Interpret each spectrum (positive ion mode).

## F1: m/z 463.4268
dominant (>70%): 182.154 [C11H20NO+]
major (30-70%): 199.181 [C11H23N2O+]
minor (10-30%): 446.400 [C29H52NO2+ (NH3 lost)]
trace (<10%): 463.424 [C29H55N2O2+ precursor] 81.070
Call: Composition C29H55N2O2+; not identified further. Estimated probability 0.99. Eluted at 697 s.

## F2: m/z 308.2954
dominant (>70%): 95.086 [C7H11+] 81.070 [C6H9+]
major (30-70%): 291.269 [C20H35O+ (NH3 lost)] 109.101 [C8H13+ (C12H25NO lost)] 83.086 [C6H11+] 273.258 [C20H33+ (H2O + NH3 lost)] 97.101 [C7H13+] 308.291 121.101 [C9H13+ (C11H25NO lost)] 133.101 [C10H13+ (C10H25NO lost)]
minor (10-30%): 123.117 [C9H15+ (C11H23NO lost)] 135.117 [C10H15+ (C10H23NO lost)] 93.070 [C7H9+] 161.133 [C12H17+ (C8H21NO lost)]
Call: Composition C20H38NO+; not identified further. Estimated probability 1.00. Eluted at 692 s.

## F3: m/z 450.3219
dominant (>70%): 127.112 [C8H15O+]
major (30-70%): 149.024 [C8H5O3+] 109.101 [C8H13+]
trace (<10%): 145.123 [C8H17O2+] 83.086 95.086 113.096
Call: Ion formula probably C26H44NO5+. Estimated probability 0.82. Eluted at 665 s.

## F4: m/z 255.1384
dominant (>70%): 255.138 [C17H19O2+ precursor]
minor (10-30%): 199.148 [C15H19+ (C2O2 lost)]
trace (<10%): 240.115 [C16H16O2+•] 143.086 [C11H11+ (C6H8O2 lost)] 109.101 [C8H13+ (C9H6O2 lost)] 95.086 [C7H11+ (C10H8O2 lost)] 149.133 81.070 [C6H9+ (C11H10O2 lost)] 205.195 214.109 135.117 [C10H15+ (C7H4O2 lost)] 213.164 222.103 171.117 [C13H15+ (C4H4O2 lost)]
Call: Composition C17H19O2+; not identified further. Estimated probability 0.99. Eluted at 703 s.

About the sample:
Source given for the study: environmental samples
Mass spectrometer: Q Exactive
Study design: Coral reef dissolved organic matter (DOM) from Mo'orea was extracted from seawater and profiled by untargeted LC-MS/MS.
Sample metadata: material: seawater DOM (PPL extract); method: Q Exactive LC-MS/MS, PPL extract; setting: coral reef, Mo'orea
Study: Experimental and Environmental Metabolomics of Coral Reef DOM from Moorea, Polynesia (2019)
